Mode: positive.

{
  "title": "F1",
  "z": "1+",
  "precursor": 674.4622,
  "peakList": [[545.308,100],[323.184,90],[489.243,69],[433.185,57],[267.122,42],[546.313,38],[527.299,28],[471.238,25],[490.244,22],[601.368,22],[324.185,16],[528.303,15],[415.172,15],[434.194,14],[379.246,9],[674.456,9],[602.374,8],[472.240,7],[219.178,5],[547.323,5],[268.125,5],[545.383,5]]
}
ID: Likely formula C39H60O8 ([M+NH4]+, ion C39H64NO8+). Likely class: Benzene and substituted derivatives. RT = 9.1 min.
Assigned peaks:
- 267.122 C14H19O5+
- 323.184 C18H27O5+
- 379.246 C22H35O5+
- 433.185 C23H29O8+
- 489.243 C27H37O8+
- 545.308 C31H45O8+
- 545.383 C33H53O6+
- 547.323 C31H47O8+
- 601.368 C35H53O8+
- 674.456 C39H64NO8+ precursor
Candidates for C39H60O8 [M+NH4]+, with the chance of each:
- CC(C)(C)c1cc(CCC(=O)OCC(CO)(CO)COC(=O)CCc2cc(C(C)(C)C)c(O)c(C(C)(C)C)c2)cc(C(C)(C)C)c1O: 54%
- other: 46%

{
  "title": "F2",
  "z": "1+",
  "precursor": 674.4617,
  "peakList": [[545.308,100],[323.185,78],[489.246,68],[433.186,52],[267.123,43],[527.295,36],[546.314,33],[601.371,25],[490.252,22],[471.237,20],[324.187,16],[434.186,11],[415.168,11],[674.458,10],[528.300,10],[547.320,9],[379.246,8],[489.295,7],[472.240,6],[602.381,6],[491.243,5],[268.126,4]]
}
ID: Likely formula C39H60O8 ([M+NH4]+, ion C39H64NO8+). Likely class: Benzene and substituted derivatives. RT = 9.1 min.
Assigned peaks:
- 267.123 C14H19O5+
- 323.185 C18H27O5+
- 379.246 C22H35O5+
- 433.186 C23H29O8+
- 489.246 C27H37O8+
- 545.308 C31H45O8+
- 547.320 C31H47O8+
- 601.371 C35H53O8+
- 674.458 C39H64NO8+ precursor
Candidates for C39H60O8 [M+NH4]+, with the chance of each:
- CC(C)(C)c1cc(CCC(=O)OCC(CO)(CO)COC(=O)CCc2cc(C(C)(C)C)c(O)c(C(C)(C)C)c2)cc(C(C)(C)C)c1O: 54%
- other: 46%

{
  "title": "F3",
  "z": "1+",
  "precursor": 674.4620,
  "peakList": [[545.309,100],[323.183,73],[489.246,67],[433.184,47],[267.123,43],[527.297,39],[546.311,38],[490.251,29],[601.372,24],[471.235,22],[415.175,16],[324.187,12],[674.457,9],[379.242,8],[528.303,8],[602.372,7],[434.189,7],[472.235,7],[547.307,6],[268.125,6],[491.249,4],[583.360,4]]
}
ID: Ion formula C39H64NO8+; adduct and structure open. RT = 9.1 min.
Assigned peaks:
- 267.123 C14H19O5+
- 323.183 C18H27O5+
- 433.184 C23H29O8+
- 489.246 C27H37O8+
- 545.309 C31H45O8+
- 601.372 C35H53O8+
- 602.372 C34H52NO8+
- 674.457 C39H64NO8+ precursor

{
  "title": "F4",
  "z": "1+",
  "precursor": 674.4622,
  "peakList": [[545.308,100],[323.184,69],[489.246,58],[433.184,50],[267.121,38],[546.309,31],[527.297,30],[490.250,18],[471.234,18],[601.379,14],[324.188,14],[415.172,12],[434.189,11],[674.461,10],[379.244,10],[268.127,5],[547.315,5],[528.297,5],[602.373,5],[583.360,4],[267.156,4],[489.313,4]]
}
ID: Likely formula C39H60O8 ([M+NH4]+, ion C39H64NO8+). Likely class: Benzene and substituted derivatives. RT = 9.1 min.
Assigned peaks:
- 267.121 C14H19O5+
- 267.156 C15H23O4+
- 323.184 C18H27O5+
- 379.244 C22H35O5+
- 433.184 C23H29O8+
- 489.246 C27H37O8+
- 545.308 C31H45O8+
- 601.379 C35H53O8+
- 602.373 C34H52NO8+
- 674.461 C39H64NO8+ precursor
Candidates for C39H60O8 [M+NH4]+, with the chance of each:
- CC(C)(C)c1cc(CCC(=O)OCC(CO)(CO)COC(=O)CCc2cc(C(C)(C)C)c(O)c(C(C)(C)C)c2)cc(C(C)(C)C)c1O: 54%
- other: 46%

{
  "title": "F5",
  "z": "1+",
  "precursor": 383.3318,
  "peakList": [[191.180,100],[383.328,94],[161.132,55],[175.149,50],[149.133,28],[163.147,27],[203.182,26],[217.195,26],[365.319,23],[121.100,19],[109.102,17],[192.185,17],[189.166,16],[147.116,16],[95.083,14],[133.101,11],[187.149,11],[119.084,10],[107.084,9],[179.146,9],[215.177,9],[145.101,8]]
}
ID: Ion formula C27H43O+; adduct and structure open. RT = 9.1 min.
Assigned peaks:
- 107.084 C8H11+
- 109.102 C8H13+
- 119.084 C9H11+
- 121.100 C9H13+
- 133.101 C10H13+
- 145.101 C11H13+
- 147.116 C11H15+
- 149.133 C11H17+
- 161.132 C12H17+
- 163.147 C12H19+
- 175.149 C13H19+
- 187.149 C14H19+
- 191.180 C14H23+
- 215.177 C16H23+
- 217.195 C16H25+
- 365.319 C27H41+
- 383.328 C27H43O+ precursor

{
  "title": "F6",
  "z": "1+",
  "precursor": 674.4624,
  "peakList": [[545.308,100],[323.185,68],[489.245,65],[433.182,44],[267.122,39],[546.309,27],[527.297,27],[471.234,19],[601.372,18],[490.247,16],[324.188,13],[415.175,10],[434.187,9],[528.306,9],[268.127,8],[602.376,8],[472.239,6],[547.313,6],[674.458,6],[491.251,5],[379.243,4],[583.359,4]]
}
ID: Likely formula C39H60O8 ([M+NH4]+, ion C39H64NO8+). RT = 9.1 min.
Assigned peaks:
- 267.122 C14H19O5+
- 323.185 C18H27O5+
- 379.243 C22H35O5+
- 433.182 C23H29O8+
- 489.245 C27H37O8+
- 545.308 C31H45O8+
- 601.372 C35H53O8+
- 674.458 C39H64NO8+ precursor
Candidates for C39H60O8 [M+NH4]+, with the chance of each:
- CC(C)(C)c1cc(CCC(=O)OCC(CO)(CO)COC(=O)CCc2cc(C(C)(C)C)c(O)c(C(C)(C)C)c2)cc(C(C)(C)C)c1O: 54%
- other: 46%

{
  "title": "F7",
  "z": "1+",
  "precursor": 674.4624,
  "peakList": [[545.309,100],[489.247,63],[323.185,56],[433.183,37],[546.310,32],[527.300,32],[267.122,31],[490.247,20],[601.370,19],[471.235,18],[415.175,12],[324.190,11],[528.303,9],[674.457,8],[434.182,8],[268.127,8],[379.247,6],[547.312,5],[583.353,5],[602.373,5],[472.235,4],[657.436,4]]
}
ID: Likely formula C39H60O8 ([M+NH4]+, ion C39H64NO8+). Likely class: Benzene and substituted derivatives. RT = 9.1 min.
Assigned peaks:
- 267.122 C14H19O5+
- 323.185 C18H27O5+
- 379.247 C22H35O5+
- 433.183 C23H29O8+
- 434.182 C22H28NO8+
- 489.247 C27H37O8+
- 490.247 C26H36NO8+
- 545.309 C31H45O8+
- 601.370 C35H53O8+
- 657.436 C39H61O8+
- 674.457 C39H64NO8+ precursor
Candidates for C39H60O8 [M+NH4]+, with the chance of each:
- CC(C)(C)c1cc(CCC(=O)OCC(CO)(CO)COC(=O)CCc2cc(C(C)(C)C)c(O)c(C(C)(C)C)c2)cc(C(C)(C)C)c1O: 54%
- other: 46%

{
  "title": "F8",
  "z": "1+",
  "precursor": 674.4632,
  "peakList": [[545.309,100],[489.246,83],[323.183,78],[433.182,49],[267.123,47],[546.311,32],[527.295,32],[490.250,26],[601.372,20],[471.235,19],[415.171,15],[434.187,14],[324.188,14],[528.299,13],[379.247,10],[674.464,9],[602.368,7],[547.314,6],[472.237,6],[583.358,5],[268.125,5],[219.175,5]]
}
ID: Likely formula C39H60O8 ([M+NH4]+, ion C39H64NO8+). Likely class: Benzene and substituted derivatives. RT = 9.2 min.
Assigned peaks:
- 219.175 C15H23O+
- 267.123 C14H19O5+
- 323.183 C18H27O5+
- 379.247 C22H35O5+
- 433.182 C23H29O8+
- 489.246 C27H37O8+
- 545.309 C31H45O8+
- 601.372 C35H53O8+
- 602.368 C34H52NO8+
- 674.464 C39H64NO8+ precursor
Candidates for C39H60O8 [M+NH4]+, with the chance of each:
- CC(C)(C)c1cc(CCC(=O)OCC(CO)(CO)COC(=O)CCc2cc(C(C)(C)C)c(O)c(C(C)(C)C)c2)cc(C(C)(C)C)c1O: 54%
- other: 46%

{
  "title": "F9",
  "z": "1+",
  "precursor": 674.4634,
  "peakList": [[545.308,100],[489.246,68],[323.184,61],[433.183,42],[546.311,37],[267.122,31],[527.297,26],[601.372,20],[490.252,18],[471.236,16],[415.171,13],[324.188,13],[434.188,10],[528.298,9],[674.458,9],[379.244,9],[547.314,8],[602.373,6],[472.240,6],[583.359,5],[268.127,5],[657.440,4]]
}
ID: Ion formula C39H64NO8+; adduct and structure open. Likely class: Benzene and substituted derivatives. RT = 9.2 min.
Assigned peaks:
- 267.122 C14H19O5+
- 323.184 C18H27O5+
- 379.244 C22H35O5+
- 433.183 C23H29O8+
- 489.246 C27H37O8+
- 545.308 C31H45O8+
- 601.372 C35H53O8+
- 674.458 C39H64NO8+ precursor

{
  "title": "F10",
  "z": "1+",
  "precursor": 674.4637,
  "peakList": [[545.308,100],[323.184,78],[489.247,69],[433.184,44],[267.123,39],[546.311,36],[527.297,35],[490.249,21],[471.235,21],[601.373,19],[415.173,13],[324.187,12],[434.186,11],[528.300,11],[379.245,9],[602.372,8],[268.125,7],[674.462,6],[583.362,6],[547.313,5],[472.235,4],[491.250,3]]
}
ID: Ion formula C39H64NO8+; adduct and structure open. Likely class: Benzene and substituted derivatives. RT = 9.2 min.
Assigned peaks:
- 267.123 C14H19O5+
- 323.184 C18H27O5+
- 379.245 C22H35O5+
- 433.184 C23H29O8+
- 489.247 C27H37O8+
- 545.308 C31H45O8+
- 601.373 C35H53O8+
- 602.372 C34H52NO8+
- 674.462 C39H64NO8+ precursor

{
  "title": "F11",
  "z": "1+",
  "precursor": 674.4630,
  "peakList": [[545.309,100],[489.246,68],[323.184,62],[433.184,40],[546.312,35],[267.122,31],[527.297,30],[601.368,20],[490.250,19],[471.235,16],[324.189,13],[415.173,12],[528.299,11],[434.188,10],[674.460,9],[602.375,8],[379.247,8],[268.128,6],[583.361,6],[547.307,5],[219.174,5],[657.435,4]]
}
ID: Likely formula C39H60O8 ([M+NH4]+, ion C39H64NO8+). Likely class: Benzene and substituted derivatives. RT = 9.2 min.
Assigned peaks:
- 219.174 C15H23O+
- 267.122 C14H19O5+
- 323.184 C18H27O5+
- 379.247 C22H35O5+
- 433.184 C23H29O8+
- 489.246 C27H37O8+
- 545.309 C31H45O8+
- 601.368 C35H53O8+
- 657.435 C39H61O8+
- 674.460 C39H64NO8+ precursor
Candidates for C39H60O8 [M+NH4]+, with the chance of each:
- CC(C)(C)c1cc(CCC(=O)OCC(CO)(CO)COC(=O)CCc2cc(C(C)(C)C)c(O)c(C(C)(C)C)c2)cc(C(C)(C)C)c1O: 54%
- other: 46%

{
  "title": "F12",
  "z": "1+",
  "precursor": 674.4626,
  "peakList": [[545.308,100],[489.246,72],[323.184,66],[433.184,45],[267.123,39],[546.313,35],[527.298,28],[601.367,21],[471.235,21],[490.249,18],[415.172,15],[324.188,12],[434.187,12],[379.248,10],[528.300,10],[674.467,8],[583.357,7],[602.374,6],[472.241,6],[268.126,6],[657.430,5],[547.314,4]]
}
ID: Likely formula C39H60O8 ([M+NH4]+, ion C39H64NO8+). Likely class: Benzene and substituted derivatives. RT = 9.2 min.
Assigned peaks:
- 267.123 C14H19O5+
- 323.184 C18H27O5+
- 379.248 C22H35O5+
- 433.184 C23H29O8+
- 489.246 C27H37O8+
- 545.308 C31H45O8+
- 601.367 C35H53O8+
- 602.374 C34H52NO8+
- 657.430 C39H61O8+
- 674.467 C39H64NO8+ precursor
Candidates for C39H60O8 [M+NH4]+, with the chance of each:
- CC(C)(C)c1cc(CCC(=O)OCC(CO)(CO)COC(=O)CCc2cc(C(C)(C)C)c(O)c(C(C)(C)C)c2)cc(C(C)(C)C)c1O: 54%
- other: 46%

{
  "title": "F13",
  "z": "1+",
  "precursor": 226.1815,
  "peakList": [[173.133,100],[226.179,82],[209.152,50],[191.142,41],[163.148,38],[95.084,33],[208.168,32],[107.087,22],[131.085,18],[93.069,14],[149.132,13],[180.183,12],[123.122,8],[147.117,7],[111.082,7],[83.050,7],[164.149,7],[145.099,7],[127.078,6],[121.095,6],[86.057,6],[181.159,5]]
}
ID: Ion formula C13H24NO2+; adduct and structure open. RT = 9.2 min.
Assigned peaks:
- 83.050 C5H7O+
- 93.069 C7H9+
- 95.084 C7H11+
- 107.087 C8H11+
- 111.082 C7H11O+
- 131.085 C10H11+
- 145.099 C11H13+
- 147.117 C11H15+
- 149.132 C11H17+
- 163.148 C12H19+
- 173.133 C13H17+
- 181.159 C12H21O+
- 191.142 C13H19O+
- 208.168 C13H22NO+
- 209.152 C13H21O2+
- 226.179 C13H24NO2+ precursor

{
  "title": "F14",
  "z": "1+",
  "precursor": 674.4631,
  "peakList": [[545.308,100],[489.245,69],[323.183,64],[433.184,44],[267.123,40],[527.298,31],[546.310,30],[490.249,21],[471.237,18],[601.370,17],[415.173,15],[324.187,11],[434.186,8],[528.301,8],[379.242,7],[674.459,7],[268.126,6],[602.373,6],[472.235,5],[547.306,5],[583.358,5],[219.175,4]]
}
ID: Likely formula C39H60O8 ([M+NH4]+, ion C39H64NO8+). Likely class: Benzene and substituted derivatives. RT = 9.2 min.
Assigned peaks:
- 219.175 C15H23O+
- 267.123 C14H19O5+
- 323.183 C18H27O5+
- 433.184 C23H29O8+
- 489.245 C27H37O8+
- 545.308 C31H45O8+
- 601.370 C35H53O8+
- 674.459 C39H64NO8+ precursor
Candidates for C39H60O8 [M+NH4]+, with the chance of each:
- CC(C)(C)c1cc(CCC(=O)OCC(CO)(CO)COC(=O)CCc2cc(C(C)(C)C)c(O)c(C(C)(C)C)c2)cc(C(C)(C)C)c1O: 54%
- other: 46%

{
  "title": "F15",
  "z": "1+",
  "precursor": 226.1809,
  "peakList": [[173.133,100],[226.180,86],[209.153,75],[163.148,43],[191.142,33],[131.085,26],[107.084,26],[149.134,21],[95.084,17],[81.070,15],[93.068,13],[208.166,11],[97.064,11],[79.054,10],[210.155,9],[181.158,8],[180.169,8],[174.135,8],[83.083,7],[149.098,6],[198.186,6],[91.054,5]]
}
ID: Ion formula C13H24NO2+; adduct and structure open. RT = 9.2 min.
Assigned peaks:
- 79.054 C6H7+
- 81.070 C6H9+
- 91.054 C7H7+
- 93.068 C7H9+
- 95.084 C7H11+
- 97.064 C6H9O+
- 107.084 C8H11+
- 131.085 C10H11+
- 149.098 C10H13O+
- 163.148 C12H19+
- 173.133 C13H17+
- 181.158 C12H21O+
- 191.142 C13H19O+
- 198.186 C12H24NO+
- 209.153 C13H21O2+
- 226.180 C13H24NO2+ precursor

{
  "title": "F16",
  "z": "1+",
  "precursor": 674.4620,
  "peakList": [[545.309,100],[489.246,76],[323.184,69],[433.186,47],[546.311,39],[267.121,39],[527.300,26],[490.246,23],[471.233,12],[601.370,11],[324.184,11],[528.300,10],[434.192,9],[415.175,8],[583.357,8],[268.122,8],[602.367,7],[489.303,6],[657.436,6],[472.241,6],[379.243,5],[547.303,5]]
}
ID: Ion formula C39H64NO8+; adduct and structure open. Likely class: Benzene and substituted derivatives. RT = 9.2 min.
Assigned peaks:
- 267.121 C14H19O5+
- 323.184 C18H27O5+
- 324.184 C17H26NO5+
- 379.243 C22H35O5+
- 433.186 C23H29O8+
- 489.246 C27H37O8+
- 490.246 C26H36NO8+
- 545.309 C31H45O8+
- 601.370 C35H53O8+
- 602.367 C34H52NO8+
- 657.436 C39H61O8+

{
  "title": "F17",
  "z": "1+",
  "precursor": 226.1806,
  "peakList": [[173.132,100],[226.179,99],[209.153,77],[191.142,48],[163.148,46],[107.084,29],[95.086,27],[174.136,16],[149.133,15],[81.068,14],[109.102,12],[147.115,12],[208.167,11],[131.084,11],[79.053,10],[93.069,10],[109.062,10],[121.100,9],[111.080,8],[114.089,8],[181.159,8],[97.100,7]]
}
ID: Ion formula C13H24NO2+; adduct and structure open. RT = 9.3 min.
Assigned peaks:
- 79.053 C6H7+
- 81.068 C6H9+
- 93.069 C7H9+
- 95.086 C7H11+
- 97.100 C7H13+
- 107.084 C8H11+
- 109.102 C8H13+
- 111.080 C7H11O+
- 114.089 C6H12NO+
- 121.100 C9H13+
- 131.084 C10H11+
- 147.115 C11H15+
- 149.133 C11H17+
- 163.148 C12H19+
- 173.132 C13H17+
- 181.159 C12H21O+
- 191.142 C13H19O+
- 208.167 C13H22NO+
- 209.153 C13H21O2+
- 226.179 C13H24NO2+ precursor

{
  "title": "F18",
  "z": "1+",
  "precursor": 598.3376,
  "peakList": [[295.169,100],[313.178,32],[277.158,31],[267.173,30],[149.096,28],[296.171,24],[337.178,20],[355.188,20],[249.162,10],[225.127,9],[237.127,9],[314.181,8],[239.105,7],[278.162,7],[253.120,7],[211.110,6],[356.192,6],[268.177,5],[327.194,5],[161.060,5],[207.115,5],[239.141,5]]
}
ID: Likely formula C34H44O8 ([M+NH4]+, ion C34H48NO8+). RT = 9.6 min.
Assigned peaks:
- 149.096 C10H13O+
- 161.060 C10H9O2+
- 207.115 C16H15+
- 211.110 C15H15O+
- 225.127 C16H17O+
- 237.127 C17H17O+
- 239.105 C16H15O2+
- 239.141 C17H19O+
- 249.162 C19H21+
- 253.120 C17H17O2+
- 267.173 C19H23O+
- 277.158 C20H21O+
- 295.169 C20H23O2+
- 313.178 C20H25O3+
- 327.194 C21H27O3+
- 337.178 C22H25O3+
- 355.188 C22H27O4+

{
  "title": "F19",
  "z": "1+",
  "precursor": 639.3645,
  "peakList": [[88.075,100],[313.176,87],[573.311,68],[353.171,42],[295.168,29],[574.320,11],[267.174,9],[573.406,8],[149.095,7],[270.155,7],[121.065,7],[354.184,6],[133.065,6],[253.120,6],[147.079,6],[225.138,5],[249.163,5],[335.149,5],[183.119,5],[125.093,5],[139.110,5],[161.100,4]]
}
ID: Ion formula C36H51N2O8+; adduct and structure open. Another ion of the same compound would help confirm this. RT = 9.6 min.
Assigned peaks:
- 88.075 C4H10NO+
- 121.065 C8H9O+
- 133.065 C9H9O+
- 139.110 C9H15O+
- 147.079 C10H11O+
- 149.095 C10H13O+
- 225.138 C15H17N2+
- 249.163 C19H21+
- 267.174 C19H23O+
- 270.155 C10H24NO7+
- 335.149 C18H23O6+
- 573.311 C31H45N2O8+
- 574.320 C35H44NO6+

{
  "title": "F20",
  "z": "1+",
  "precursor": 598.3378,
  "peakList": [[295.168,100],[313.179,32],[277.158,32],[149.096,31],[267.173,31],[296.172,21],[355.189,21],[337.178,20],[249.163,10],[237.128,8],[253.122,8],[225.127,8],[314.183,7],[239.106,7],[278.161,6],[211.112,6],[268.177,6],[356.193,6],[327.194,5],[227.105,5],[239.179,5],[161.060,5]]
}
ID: Likely formula C34H44O8 ([M+NH4]+, ion C34H48NO8+). Likely class: Prenol lipids. RT = 9.6 min.
Assigned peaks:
- 149.096 C10H13O+
- 161.060 C10H9O2+
- 211.112 C15H15O+
- 225.127 C16H17O+
- 227.105 C15H15O2+
- 237.128 C17H17O+
- 239.106 C16H15O2+
- 239.179 C18H23+
- 249.163 C19H21+
- 253.122 C17H17O2+
- 267.173 C19H23O+
- 277.158 C20H21O+
- 295.168 C20H23O2+
- 313.179 C20H25O3+
- 327.194 C21H27O3+
- 337.178 C22H25O3+
- 355.189 C22H27O4+

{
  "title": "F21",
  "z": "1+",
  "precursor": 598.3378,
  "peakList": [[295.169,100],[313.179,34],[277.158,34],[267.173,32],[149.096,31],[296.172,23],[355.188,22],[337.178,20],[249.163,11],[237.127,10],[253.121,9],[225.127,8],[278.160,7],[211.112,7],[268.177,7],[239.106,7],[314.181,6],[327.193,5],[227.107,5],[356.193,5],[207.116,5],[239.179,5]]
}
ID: Likely formula C34H44O8 ([M+NH4]+, ion C34H48NO8+). Likely class: Prenol lipids. RT = 9.6 min.
Assigned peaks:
- 149.096 C10H13O+
- 207.116 C16H15+
- 211.112 C15H15O+
- 225.127 C16H17O+
- 227.107 C15H15O2+
- 237.127 C17H17O+
- 239.106 C16H15O2+
- 239.179 C18H23+
- 249.163 C19H21+
- 253.121 C17H17O2+
- 267.173 C19H23O+
- 277.158 C20H21O+
- 295.169 C20H23O2+
- 313.179 C20H25O3+
- 327.193 C21H27O3+
- 337.178 C22H25O3+
- 355.188 C22H27O4+

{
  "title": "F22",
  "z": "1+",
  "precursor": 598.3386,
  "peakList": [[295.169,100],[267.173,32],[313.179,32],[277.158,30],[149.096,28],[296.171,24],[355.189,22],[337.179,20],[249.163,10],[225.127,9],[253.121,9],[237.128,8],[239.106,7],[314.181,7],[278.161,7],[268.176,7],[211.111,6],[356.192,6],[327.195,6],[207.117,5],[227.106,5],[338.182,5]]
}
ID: Likely formula C34H44O8 ([M+NH4]+, ion C34H48NO8+). RT = 9.6 min.
Assigned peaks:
- 149.096 C10H13O+
- 207.117 C16H15+
- 211.111 C15H15O+
- 225.127 C16H17O+
- 227.106 C15H15O2+
- 237.128 C17H17O+
- 239.106 C16H15O2+
- 249.163 C19H21+
- 253.121 C17H17O2+
- 267.173 C19H23O+
- 277.158 C20H21O+
- 295.169 C20H23O2+
- 313.179 C20H25O3+
- 327.195 C21H27O3+
- 337.179 C22H25O3+
- 355.189 C22H27O4+

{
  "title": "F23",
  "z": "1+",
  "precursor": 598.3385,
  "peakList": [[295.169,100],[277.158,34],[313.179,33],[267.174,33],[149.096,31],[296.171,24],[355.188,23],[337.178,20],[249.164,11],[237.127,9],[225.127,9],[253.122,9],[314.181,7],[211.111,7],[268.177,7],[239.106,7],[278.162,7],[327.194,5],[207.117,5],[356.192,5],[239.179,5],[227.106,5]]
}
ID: Likely formula C34H44O8 ([M+NH4]+, ion C34H48NO8+). Likely class: Prenol lipids. RT = 9.7 min.
Assigned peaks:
- 149.096 C10H13O+
- 207.117 C16H15+
- 211.111 C15H15O+
- 225.127 C16H17O+
- 227.106 C15H15O2+
- 237.127 C17H17O+
- 239.106 C16H15O2+
- 239.179 C18H23+
- 249.164 C19H21+
- 253.122 C17H17O2+
- 267.174 C19H23O+
- 277.158 C20H21O+
- 295.169 C20H23O2+
- 313.179 C20H25O3+
- 327.194 C21H27O3+
- 337.178 C22H25O3+
- 355.188 C22H27O4+

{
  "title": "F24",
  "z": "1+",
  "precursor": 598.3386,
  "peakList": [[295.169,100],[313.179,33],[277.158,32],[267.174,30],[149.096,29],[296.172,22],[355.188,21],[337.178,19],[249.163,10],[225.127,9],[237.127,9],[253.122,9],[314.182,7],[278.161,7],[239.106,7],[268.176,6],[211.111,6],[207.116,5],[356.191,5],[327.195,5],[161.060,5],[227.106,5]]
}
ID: Likely formula C34H44O8 ([M+NH4]+, ion C34H48NO8+). Likely class: Prenol lipids. RT = 9.7 min.
Assigned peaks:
- 149.096 C10H13O+
- 161.060 C10H9O2+
- 207.116 C16H15+
- 211.111 C15H15O+
- 225.127 C16H17O+
- 227.106 C15H15O2+
- 237.127 C17H17O+
- 239.106 C16H15O2+
- 249.163 C19H21+
- 253.122 C17H17O2+
- 267.174 C19H23O+
- 277.158 C20H21O+
- 295.169 C20H23O2+
- 313.179 C20H25O3+
- 327.195 C21H27O3+
- 337.178 C22H25O3+
- 355.188 C22H27O4+

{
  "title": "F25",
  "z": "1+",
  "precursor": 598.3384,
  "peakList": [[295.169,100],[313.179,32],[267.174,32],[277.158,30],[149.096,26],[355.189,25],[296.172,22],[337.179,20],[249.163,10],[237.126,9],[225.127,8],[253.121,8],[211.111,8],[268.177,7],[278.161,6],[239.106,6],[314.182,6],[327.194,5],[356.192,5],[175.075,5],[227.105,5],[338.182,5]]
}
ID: Likely formula C34H44O8 ([M+NH4]+, ion C34H48NO8+). Likely class: Prenol lipids. RT = 9.7 min.
Assigned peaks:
- 149.096 C10H13O+
- 175.075 C11H11O2+
- 211.111 C15H15O+
- 225.127 C16H17O+
- 227.105 C15H15O2+
- 237.126 C17H17O+
- 239.106 C16H15O2+
- 249.163 C19H21+
- 253.121 C17H17O2+
- 267.174 C19H23O+
- 277.158 C20H21O+
- 295.169 C20H23O2+
- 313.179 C20H25O3+
- 327.194 C21H27O3+
- 337.179 C22H25O3+
- 355.189 C22H27O4+

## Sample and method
Organism or sample type: Euphorbia weberbaueri
Mass spectrometer: Maxis II q-TOF
Preparation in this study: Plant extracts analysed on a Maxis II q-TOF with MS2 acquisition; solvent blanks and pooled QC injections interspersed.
Dataset: Various plant parts
Tags: Euphorbia, LC-MS
MassIVE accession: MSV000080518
